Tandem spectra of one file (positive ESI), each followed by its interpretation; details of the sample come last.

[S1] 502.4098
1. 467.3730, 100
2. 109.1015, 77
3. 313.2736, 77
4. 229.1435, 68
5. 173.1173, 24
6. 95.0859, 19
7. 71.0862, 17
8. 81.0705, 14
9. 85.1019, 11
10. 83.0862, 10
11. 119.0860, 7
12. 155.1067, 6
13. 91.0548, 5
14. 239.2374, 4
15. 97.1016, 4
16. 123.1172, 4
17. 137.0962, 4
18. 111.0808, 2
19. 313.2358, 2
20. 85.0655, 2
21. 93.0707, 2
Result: The ion is C28H56NO6+. Class: Glycerolipids. RT = 888 s.
Annotated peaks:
71.0862 C5H11+
81.0705 C6H9+
83.0862 C6H11+
85.1019 C6H13+
91.0548 C7H7+
95.0859 C7H11+
97.1016 C7H13+
109.1015 C8H13+
119.0860 C9H11+
123.1172 C9H15+
155.1067 C9H15O2+
173.1173 C9H17O3+
229.1435 C12H21O4+
239.2374 C16H31O+
313.2736 C19H37O3+
467.3730 C28H51O5+ (H2O + NH3 lost)

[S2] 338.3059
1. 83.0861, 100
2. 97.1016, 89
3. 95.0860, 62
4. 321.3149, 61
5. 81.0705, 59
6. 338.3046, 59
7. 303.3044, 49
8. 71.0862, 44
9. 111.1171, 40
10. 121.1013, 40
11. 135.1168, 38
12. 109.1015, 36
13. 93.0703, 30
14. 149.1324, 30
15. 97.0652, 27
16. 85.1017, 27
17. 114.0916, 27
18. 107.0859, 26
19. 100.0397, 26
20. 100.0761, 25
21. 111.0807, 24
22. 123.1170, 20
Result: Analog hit: FA 18:1 amide | [M+H]+ | delta +56.0262 | +C3H4O. That gives C21H39NO2 ([M+H]+). Treat the relationship as a lead only. RT = 889 s.
Annotated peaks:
71.0862 C5H11+
81.0705 C6H9+
83.0861 C6H11+
85.1017 C6H13+
93.0703 C7H9+
95.0860 C7H11+
97.0652 C6H9O+
97.1016 C7H13+
100.0761 C5H10NO+
107.0859 C8H11+
109.1015 C8H13+
111.0807 C7H11O+
111.1171 C8H15+
114.0916 C6H12NO+
121.1013 C9H13+
123.1170 C9H15+
135.1168 C10H15+
149.1324 C11H17+
338.3046 C21H40NO2+ (precursor)

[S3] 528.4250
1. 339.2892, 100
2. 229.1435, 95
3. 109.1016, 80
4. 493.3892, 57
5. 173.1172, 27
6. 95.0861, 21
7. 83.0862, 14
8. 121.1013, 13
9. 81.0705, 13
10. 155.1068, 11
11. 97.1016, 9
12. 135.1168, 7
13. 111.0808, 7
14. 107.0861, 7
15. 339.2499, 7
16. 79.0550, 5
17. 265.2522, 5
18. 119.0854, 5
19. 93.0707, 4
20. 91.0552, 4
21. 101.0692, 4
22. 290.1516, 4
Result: Ion C30H58NO6+, likely [M+NH4]+ of C30H54O6; structure open. Class: Glycerolipids. RT = 890 s.
Annotated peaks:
79.0550 C6H7+
81.0705 C6H9+
83.0862 C6H11+
91.0552 C7H7+
93.0707 C7H9+
95.0861 C7H11+
97.1016 C7H13+
107.0861 C8H11+
109.1016 C8H13+
111.0808 C7H11O+
119.0854 C9H11+
121.1013 C9H13+
135.1168 C10H15+
155.1068 C9H15O2+
173.1172 C9H17O3+
229.1435 C12H21O4+
339.2892 C21H39O3+
493.3892 C30H53O5+ (H2O + NH3 lost)

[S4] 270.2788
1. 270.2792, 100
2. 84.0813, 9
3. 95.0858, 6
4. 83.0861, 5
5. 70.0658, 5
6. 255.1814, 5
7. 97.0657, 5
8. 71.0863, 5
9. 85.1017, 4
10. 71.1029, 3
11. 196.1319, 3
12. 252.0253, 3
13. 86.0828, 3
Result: The ion is C17H36NO+. RT = 907 s.
Annotated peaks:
70.0658 C4H8N+
71.0863 C5H11+
83.0861 C6H11+
84.0813 C5H10N+
85.1017 C6H13+
95.0858 C7H11+
97.0657 C6H9O+
270.2792 C17H36NO+ (precursor)

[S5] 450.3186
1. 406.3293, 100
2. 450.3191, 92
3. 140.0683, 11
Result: The ion is C24H45NNaO5+. This ion alone may not settle the call. RT = 907 s.
Annotated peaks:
140.0683 C5H11NNaO2+
406.3293 C23H45NNaO3+ (CO2 lost)
450.3191 C24H45NNaO5+ (precursor)

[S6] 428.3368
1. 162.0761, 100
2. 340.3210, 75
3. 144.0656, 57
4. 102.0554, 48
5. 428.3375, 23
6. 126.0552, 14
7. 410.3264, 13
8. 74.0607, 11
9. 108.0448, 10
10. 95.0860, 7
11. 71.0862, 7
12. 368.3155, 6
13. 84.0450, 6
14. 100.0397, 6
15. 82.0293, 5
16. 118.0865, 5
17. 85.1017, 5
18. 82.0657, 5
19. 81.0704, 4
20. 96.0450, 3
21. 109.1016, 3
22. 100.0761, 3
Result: The ion is C24H46NO5+. RT = 911 s.
Annotated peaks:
71.0862 C5H11+
74.0607 C3H8NO+
82.0293 C4H4NO+
82.0657 C5H8N+
84.0450 C4H6NO+
85.1017 C6H13+
95.0860 C7H11+
100.0397 C4H6NO2+
102.0554 C4H8NO2+
108.0448 C6H6NO+
118.0865 C5H12NO2+
126.0552 C6H8NO2+
144.0656 C6H10NO3+
162.0761 C6H12NO4+
340.3210 C21H42NO2+ (C3H4O3 lost)
410.3264 C24H44NO4+ (H2O lost)
428.3375 C24H46NO5+ (precursor)

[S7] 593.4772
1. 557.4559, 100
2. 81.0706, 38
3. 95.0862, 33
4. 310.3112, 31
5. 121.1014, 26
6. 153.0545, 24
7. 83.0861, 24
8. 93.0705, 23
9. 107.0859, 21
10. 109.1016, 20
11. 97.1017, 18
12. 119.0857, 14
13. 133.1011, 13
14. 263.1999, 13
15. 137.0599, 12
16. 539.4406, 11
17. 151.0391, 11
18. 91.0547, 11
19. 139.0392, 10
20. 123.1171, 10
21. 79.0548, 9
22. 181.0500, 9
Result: Ion C36H65O6+, likely [M+H]+ of C36H64O6; structure open. RT = 915 s.
Annotated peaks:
79.0548 C6H7+
81.0706 C6H9+
83.0861 C6H11+
91.0547 C7H7+
93.0705 C7H9+
95.0862 C7H11+
97.1017 C7H13+
107.0859 C8H11+
109.1016 C8H13+
119.0857 C9H11+
121.1014 C9H13+
123.1171 C9H15+
133.1011 C10H13+
137.0599 C8H9O2+
139.0392 C7H7O3+
151.0391 C8H7O3+
153.0545 C8H9O3+
181.0500 C9H9O4+
557.4559 C36H61O4+ (2 H2O lost)
Structure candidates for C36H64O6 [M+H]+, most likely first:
calamistrin E, CCCCCCCCCC=CCCC(O)C1CCC(C(O)CCCCCCCCCC(O)CCC2=CC(C)OC2=O)O1 8%
CCCCCCCCCCCC=CCCC(O)C(O)CCC(O)C1CCC(CCCCCCCC2=CC(C)OC2=O)O1 6%
CCCCCCCCCCC(O)C1CCC(C2CCC(C(O)CCCCCCCCCCCC3=CC(C)OC3=O)O2)O1 4%
something else 82%

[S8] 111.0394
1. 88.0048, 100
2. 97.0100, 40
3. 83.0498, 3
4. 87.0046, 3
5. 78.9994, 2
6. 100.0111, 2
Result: Unknown. RT = 933 s

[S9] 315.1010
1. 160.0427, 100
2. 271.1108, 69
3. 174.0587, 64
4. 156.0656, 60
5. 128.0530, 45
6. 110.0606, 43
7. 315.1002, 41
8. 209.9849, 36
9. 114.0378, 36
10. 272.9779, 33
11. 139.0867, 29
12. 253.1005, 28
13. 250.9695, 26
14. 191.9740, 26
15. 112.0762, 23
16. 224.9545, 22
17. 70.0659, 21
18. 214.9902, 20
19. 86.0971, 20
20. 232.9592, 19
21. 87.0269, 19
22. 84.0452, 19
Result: Ion C13H19N2O5S+, likely [M+H]+ of C13H18N2O5S; structure open. RT = 936 s.
Annotated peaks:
70.0659 C4H8N+
84.0452 C4H6NO+
86.0971 C5H12N+
87.0269 C4H7S+
110.0606 C6H8NO+
112.0762 C6H10NO+
114.0378 C5H8NS+
128.0530 C6H10NS+
139.0867 C7H11N2O+
156.0656 C7H10NO3+
160.0427 C6H10NO2S+
174.0587 C7H12NO2S+
253.1005 C12H17N2O2S+ (CH2O3 lost)
271.1108 C12H19N2O3S+ (CO2 lost)
315.1002 C13H19N2O5S+ (precursor)

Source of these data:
Species: Streptomyces clavuligerus
Acquired on: Q Exactive
Study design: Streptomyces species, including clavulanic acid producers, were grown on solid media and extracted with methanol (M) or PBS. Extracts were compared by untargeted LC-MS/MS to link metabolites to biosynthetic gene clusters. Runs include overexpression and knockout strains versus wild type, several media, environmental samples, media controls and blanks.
Extract: methanol
Genotype: nocE overexpression
Dataset: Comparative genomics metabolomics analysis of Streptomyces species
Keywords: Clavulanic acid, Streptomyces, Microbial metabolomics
